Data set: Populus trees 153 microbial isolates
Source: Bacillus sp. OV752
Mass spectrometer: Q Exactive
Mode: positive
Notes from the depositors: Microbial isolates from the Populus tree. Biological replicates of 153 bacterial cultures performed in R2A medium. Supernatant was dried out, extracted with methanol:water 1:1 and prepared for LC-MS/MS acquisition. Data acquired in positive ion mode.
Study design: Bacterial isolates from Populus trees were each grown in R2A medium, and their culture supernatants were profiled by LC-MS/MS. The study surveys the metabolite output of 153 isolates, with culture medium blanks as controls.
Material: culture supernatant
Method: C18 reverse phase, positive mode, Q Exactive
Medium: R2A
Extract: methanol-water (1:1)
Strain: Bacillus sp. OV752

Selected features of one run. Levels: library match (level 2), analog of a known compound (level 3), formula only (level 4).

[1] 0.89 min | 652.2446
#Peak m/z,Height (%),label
103.0545,3,
111.8799,2,
120.0808,56,
127.0391,13,C6H7O3+
127.8785,3,
129.1020,4,
131.0491,4,
132.0806,3,
144.0809,3,
145.0495,13,C6H9O4+
162.0914,22,C10H12NO+
163.0600,3,
166.0864,100,C9H12NO2+
167.0900,4,
178.0862,8,C10H12NO2+
208.0970,57,C11H14NO3+
209.1009,4,
210.0912,3,
212.1024,3,
232.0974,7,C13H14NO3+
244.0966,19,C14H14NO3+
246.1125,6,C14H16NO3+
256.0970,3,
264.1232,13,C14H18NO4+
274.1079,6,C15H16NO4+
282.1341,6,C14H20NO5+
292.1182,63,C15H18NO5+
293.1216,9,
310.1286,81,C15H20NO6+
311.1321,9,
328.1394,17,C15H22NO7+
460.3247,2,
472.1811,6,C21H30NO11+
473.1847,3,
475.1898,3,
569.2147,3,
C27H42NO17+; most likely C27H41NO17 as [M+H]+. No structure assigned.

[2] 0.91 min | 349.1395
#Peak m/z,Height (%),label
122.0602,3,
130.0651,4,C9H8N+
132.1021,4,
143.0317,23,
144.0809,8,C10H10N+
146.0598,5,C9H8NO+
156.0811,9,C11H10N+
168.0786,3,
171.0765,5,C7H11N2O3+
173.1288,3,
183.1131,3,
188.0708,19,C11H10NO2+
189.0872,6,C7H13N2O4+
201.1235,5,C9H17N2O3+
202.0864,8,C12H12NO2+
217.0822,7,C8H13N2O5+
218.0663,5,C8H12NO6+
229.0975,23,C13H13N2O2+
230.0792,100,C10H14O6+•
247.1295,6,
256.0818,3,
257.1497,5,
258.1127,12,C15H16NO3+
271.1075,3,
276.1234,11,C15H18NO4+
285.0760,11,C16H13O5+
288.1208,3,
296.0921,3,
303.0863,6,C16H15O6+
303.1359,3,
306.1314,8,
314.1025,3,
331.1295,5,C17H19N2O5+
332.1132,29,C17H18NO6+
333.1165,3,
349.1400,9,precursor
Composition C17H21N2O6+; not identified further.

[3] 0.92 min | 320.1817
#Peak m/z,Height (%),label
120.0656,4,
128.1072,3,
173.1287,100,C8H17N2O2+
174.1320,5,
201.1235,13,C9H17N2O3+
215.1393,6,C10H19N2O3+
217.0822,3,
302.1718,10,C13H24N3O5+
303.1342,10,
C13H26N3O6+; most likely C13H25N3O6 as [M+H]+. No structure assigned.
Chance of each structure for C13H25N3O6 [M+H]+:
  6% Ser-Leu-Thr, CC(C)CC(NC(=O)C(N)CO)C(=O)NC(C(=O)O)C(C)O
  4% Ser-Ile-Thr, CCC(C)C(NC(=O)C(N)CO)C(=O)NC(C(=O)O)C(C)O
  90% none of these

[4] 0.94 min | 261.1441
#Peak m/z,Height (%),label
102.0551,13,C4H8NO2+
104.0529,3,
123.0443,2,
130.0500,6,C5H8NO3+
132.1021,11,C6H14NO2+
148.0606,50,C5H10NO4+
165.0550,2,
167.0817,100,C8H11N2O2+
168.0850,6,
169.1337,5,C9H17N2O+
195.0766,70,C9H11N2O3+
196.0798,4,
197.1286,7,C10H17N2O2+
213.0872,28,C9H13N2O4+
215.0853,11,
215.1392,13,C10H19N2O3+
216.1236,3,
243.0801,6,
243.1344,5,C11H19N2O4+
261.1428,21,precursor
C11H21N2O5+; most likely C11H20N2O5 as [M+H]+. No structure assigned.

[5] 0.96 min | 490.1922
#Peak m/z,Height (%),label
109.0285,2,
120.0809,51,
121.0842,2,
127.0391,9,C6H7O3+
129.1023,2,
132.0810,5,C9H10N+
144.0810,3,
145.0497,7,C6H9O4+
162.0916,20,C10H12NO+
166.0865,100,C9H12NO2+
167.0898,5,
178.0865,6,C10H12NO2+
208.0970,53,C11H14NO3+
209.1006,3,
228.1023,2,
232.0969,5,C13H14NO3+
244.0971,15,C14H14NO3+
246.1127,7,C14H16NO3+
261.1447,2,
264.1234,16,C14H18NO4+
274.1078,4,
282.1341,2,
292.1182,61,C15H18NO5+
293.1218,7,
310.1288,59,C15H20NO6+
311.1324,7,
328.1391,6,C15H22NO7+
426.1756,2,
472.1819,2,
C21H32NO12+; most likely C21H31NO12 as [M+H]+. No structure assigned. Likely class: Carboxylic acids and derivatives.
Chance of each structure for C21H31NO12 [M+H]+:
  9% O=C(O)C(Cc1ccccc1)NCC1(O)OCC(O)C(OC2OC(CO)C(O)C(O)C2O)C1O
  3% O=C(O)C(Cc1ccccc1)NC1OC(CO)C(OC2OC(CO)C(O)C(O)C2O)C(O)C1O
  88% none of these

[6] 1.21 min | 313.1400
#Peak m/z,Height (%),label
130.0865,3,
133.0320,2,
138.0915,3,
166.0865,2,
175.0869,3,
182.0450,4,
183.0484,4,
188.1072,2,
203.1179,3,
205.1337,6,C12H17N2O+
209.1287,3,
222.1128,10,C12H16NO3+
226.1554,2,
231.1131,10,C13H15N2O2+
249.1237,50,C13H17N2O3+
250.1273,3,
267.1342,100,C13H19N2O4+
268.1381,6,
268.1658,13,
272.9283,2,
295.1290,4,
313.1396,39,precursor
C14H21N2O6+; most likely C14H20N2O6 as [M+H]+. No structure assigned. Likely class: Carboxylic acids and derivatives.

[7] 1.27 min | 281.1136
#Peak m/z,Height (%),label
120.0809,98,
121.0842,5,
130.0652,3,C9H8N+
149.0598,3,C9H9O2+
166.0865,82,C9H12NO2+
167.0898,4,
182.0814,3,
189.1023,8,
193.9301,2,
194.1176,3,
217.0973,2,C12H13N2O2+
218.0814,7,
235.1080,100,C12H15N2O3+
236.1116,8,
281.1135,21,precursor
C13H16N2O5, [M+H]+: Asp-Phe or an isomer (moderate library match). c1cccc(CC(N=C(O)C(N)CC(=O)O)C(=O)O)c1. (Organic acids and derivatives > Carboxylic acids and derivatives)

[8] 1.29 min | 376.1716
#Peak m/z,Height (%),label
102.0551,14,C4H8NO2+
129.1023,3,
130.0500,13,C5H8NO3+
132.1020,20,C6H14NO2+
133.0607,2,
144.0656,3,
154.0499,2,
171.0766,2,
172.0606,10,C7H10NO4+
181.0608,3,
182.0450,22,C8H8NO4+
197.1286,5,C10H17N2O2+
199.0715,20,C8H11N2O4+
201.1024,3,
201.1235,3,
209.0558,4,
210.0401,3,
217.0822,100,C8H13N2O5+
218.0857,5,
227.0666,8,C9H11N2O5+
228.0505,11,C9H10NO6+
243.1342,10,C11H19N2O4+
245.0771,53,C9H13N2O6+
246.0809,3,
247.1291,6,C10H19N2O5+
294.1451,12,C14H20N3O4+
312.1556,10,C14H22N3O5+
C15H26N3O8+; most likely C15H25N3O8 as [M+H]+. No structure assigned.

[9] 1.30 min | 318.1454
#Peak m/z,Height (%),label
106.0500,4,
126.0551,6,C6H8NO2+
132.1021,5,C6H14NO2+
143.0452,6,C5H7N2O3+
144.0809,4,C10H10N+
156.0815,2,
158.0967,100,C11H12N+
159.0921,4,
159.1000,7,
161.0559,5,C5H9N2O4+
168.0810,7,C12H10N+
170.0602,4,
170.0966,7,C12H12N+
184.0759,9,C12H10NO+
185.1076,20,C12H13N2+
187.0716,3,
187.1229,3,
196.0758,8,C13H10NO+
201.1023,7,C12H13N2O+
201.1234,4,
247.1291,7,
275.1029,4,
289.1187,2,
301.1186,17,C16H17N2O4+
318.1449,11,precursor
C16H20N3O4+; most likely C16H19N3O4 as [M+H]+. No structure assigned. Likely class: Harmala alkaloids.
Chance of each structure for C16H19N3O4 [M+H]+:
  14% CC1NC(C(=O)NC(CO)C(=O)O)Cc2c1[nH]c1ccccc21 (in silico)
  86% none of these

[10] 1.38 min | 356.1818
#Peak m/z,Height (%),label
102.0550,3,
110.0600,4,
110.0715,6,C5H8N3+
114.0550,5,C5H8NO2+
116.0707,3,
129.1024,6,C6H13N2O+
130.0863,22,C6H12NO2+
138.1028,7,C7H12N3+
145.0859,4,C7H13O3+
162.1279,15,C11H16N+
183.1130,81,C9H15N2O2+
184.1163,4,
195.1130,13,C10H15N2O2+
195.1495,3,
199.1076,3,
211.1079,42,C10H15N2O3+
213.1234,5,C10H17N2O3+
222.1603,10,C12H20N3O+
223.1440,4,C12H19N2O2+
224.1029,6,C10H14N3O3+
225.1600,31,C12H21N2O2+
232.1447,13,C13H18N3O+
239.1029,100,C11H15N2O4+
240.1066,5,
241.1185,15,C11H17N2O4+
259.1291,67,C11H19N2O5+
260.1331,6,
266.1496,6,C13H20N3O3+
277.1186,82,C14H17N2O4+
292.1660,5,C15H22N3O3+
294.0912,4,
310.1765,4,
315.0951,4,
321.1085,6,
338.1714,12,C16H24N3O5+
356.1819,66,precursor
C16H26N3O6+; most likely C16H25N3O6 as [M+H]+. No structure assigned.

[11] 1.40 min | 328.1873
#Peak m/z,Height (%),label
116.0706,6,C5H10NO2+
118.0863,5,C5H12NO2+
120.0809,55,
126.0914,6,C7H12NO+
129.1021,5,C6H13N2O+
132.0807,7,C9H10N+
141.1023,23,C7H13N2O+
144.1021,7,C7H14NO2+
155.1180,19,C8H15N2O+
162.0917,17,C10H12NO+
166.0865,77,C9H12NO2+
167.0897,5,
169.0974,17,C8H13N2O2+
178.0864,7,C10H12NO2+
179.0818,12,C9H11N2O2+
183.1131,38,C9H15N2O2+
185.1285,15,C9H17N2O2+
193.0973,11,C10H13N2O2+
197.0923,60,C9H13N2O3+
208.0969,17,C11H14NO3+
211.1080,88,C10H15N2O3+
212.1112,7,
213.1234,13,C10H17N2O3+
231.1343,92,C10H19N2O4+
232.1376,6,
236.0563,8,
246.1131,9,C14H16NO3+
264.1233,27,C14H18NO4+
282.1817,12,C14H24N3O3+
292.0608,6,
292.1183,49,
293.1214,7,
310.0712,16,
310.1291,24,
310.1754,9,C15H24N3O4+
328.1869,100,precursor
Best ion formula, uncertain: C15H26N3O5+. Likely class: Carboxylic acids and derivatives.
Chance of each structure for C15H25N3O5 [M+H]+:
  12% Zelquistinel, CC(O)C(C(N)=O)N1CC2(CCCN2C(=O)OC(C)(C)C)C1=O
  3% CC(C)C(NC(=O)C1CC(O)CN1C(=O)C1CCCN1)C(=O)O (in silico)
  85% none of these

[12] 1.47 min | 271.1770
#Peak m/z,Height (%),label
112.0758,74,C6H10NO+
112.1121,2,
113.0791,2,
123.0554,2,
131.0494,2,
158.0927,3,C6H12N3O2+
174.1127,10,C8H16NO3+
211.1079,3,
225.1602,11,
225.1714,5,C11H21N4O+
228.1710,11,C11H22N3O2+
253.1549,3,
254.1498,3,C12H20N3O3+
271.1770,100,precursor
Best ion formula, uncertain: C12H23N4O3+.

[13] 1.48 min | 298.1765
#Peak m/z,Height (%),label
100.0758,3,
167.0817,2,
167.1545,100,C10H19N2+
168.0769,4,
168.1578,6,
195.1494,91,C11H19N2O+
196.1528,6,
201.1235,35,C9H17N2O3+
202.1272,2,
211.1443,3,
223.1444,75,C12H19N2O2+
224.1478,6,
298.1765,75,precursor
Best ion formula, uncertain: C14H24N3O4+.

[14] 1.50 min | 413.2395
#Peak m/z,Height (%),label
110.0713,6,C5H8N3+
116.0707,5,C5H10NO2+
118.0862,5,C5H12NO2+
126.0551,19,C6H8NO2+
129.1023,8,C6H13N2O+
130.0863,3,
136.0617,6,
155.1179,3,
156.0767,3,
162.0411,7,
167.1178,6,C9H15N2O+
171.1129,9,C8H15N2O2+
173.0920,4,C7H13N2O3+
173.1289,8,C8H17N2O2+
181.0975,3,
183.1495,3,
195.1130,21,C10H15N2O2+
199.1079,37,C9H15N2O3+
201.1235,15,C9H17N2O3+
204.0269,4,
213.1236,3,
217.1182,4,
219.1343,90,C9H19N2O4+
220.1372,6,
261.0546,6,
281.0990,5,
296.1609,27,C14H22N3O4+
298.1762,15,C14H24N3O4+
314.1706,10,C14H24N3O5+
316.1871,100,C14H26N3O5+
317.1906,9,
348.9300,3,
367.2344,4,
395.2294,26,C19H31N4O5+
396.2315,5,
413.2394,71,precursor
C19H33N4O6+; most likely C19H32N4O6 as [M+H]+. No structure assigned. Likely class: Polypeptides.
Chance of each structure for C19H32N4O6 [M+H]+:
  20% CC(C)C(NC(=O)C(NC(=O)C1CCCN1C(=O)C1CCCN1)C(C)O)C(=O)O (in silico)
  80% none of these

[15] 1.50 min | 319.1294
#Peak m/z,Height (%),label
110.0714,1,
116.0707,1,
120.0808,1,
126.0913,1,
128.0707,1,
129.1023,1,
130.0500,1,
130.0652,1,
130.0863,1,
132.1020,1,C6H14NO2+
144.0809,1,
156.0770,1,
158.0968,2,C11H12N+
159.0918,1,
160.0970,1,C7H14NO3+
173.1287,4,
201.1235,1,
209.0712,1,C13H9N2O+
211.0868,25,C13H11N2O+
212.0905,2,
219.1344,1,
221.0922,1,
235.0869,1,C15H11N2O+
237.0851,1,
241.0973,5,C14H13N2O2+
247.0869,3,C16H11N2O+
255.1338,2,
265.0974,6,C16H13N2O2+
273.0875,1,
273.1237,1,
283.1081,4,C16H15N2O3+
289.1187,1,
301.1186,28,C16H17N2O4+
302.1219,3,
303.0981,1,C15H15N2O5+
319.1292,100,precursor
Best ion formula, uncertain: C16H19N2O5+.

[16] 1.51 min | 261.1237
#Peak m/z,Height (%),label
107.0492,8,C7H7O+
113.0711,1,C5H9N2O+
130.0864,1,
132.1021,3,
136.0758,42,C8H10NO+
137.0792,2,
147.0442,4,C9H7O2+
154.0738,2,
155.0816,10,C7H11N2O2+
188.1071,2,C12H14NO+
197.1286,9,
233.1287,14,C13H17N2O2+
234.1324,1,
243.1342,3,
261.1237,100,precursor
Formula C14H16N2O3, ion [M+H]+. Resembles cyclo(tyrosyl-prolyl) (C(c1ccc(O)cc1)C1N=C(O)C2CCCN2C1=O) but not peak for peak; possibly an isomer. Class: Organic acids and derivatives > Carboxylic acids and derivatives.

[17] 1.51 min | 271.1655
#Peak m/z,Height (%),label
112.0758,100,C6H10NO+
112.1121,2,
113.0791,3,
174.1127,15,C8H16NO3+
225.1600,13,C12H21N2O2+
253.1550,5,C13H21N2O3+
271.1654,67,precursor
C13H23N2O4+; most likely C13H22N2O4 as [M+H]+. No structure assigned.

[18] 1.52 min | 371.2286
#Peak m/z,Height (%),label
113.1073,4,
129.1023,100,C6H13N2O+
130.0500,4,C5H8NO3+
130.1055,4,
132.1021,7,C6H14NO2+
139.0866,4,
141.1023,13,C7H13N2O+
147.0765,4,C5H11N2O3+
167.1545,10,C10H19N2+
175.0344,6,C5H7N2O5+
181.1337,3,
195.1131,5,C10H15N2O2+
195.1494,22,C11H19N2O+
197.1286,4,
197.1648,3,
209.1287,3,
215.1390,3,
222.1240,28,C11H16N3O2+
223.1081,9,C11H15N2O3+
223.1443,15,C12H19N2O2+
225.1599,11,C12H21N2O2+
240.1345,98,C11H18N3O3+
241.1382,6,
258.1452,34,C11H20N3O4+
260.1962,3,
268.2017,4,C14H26N3O2+
273.1449,3,
282.2177,6,C15H28N3O2+
307.0324,3,
308.1978,4,C16H26N3O3+
312.1920,20,C15H26N3O4+
326.2083,4,
335.1249,4,
353.2181,6,C17H29N4O4+
354.2391,19,
371.2292,50,precursor
Composition C17H31N4O5+; not identified further.
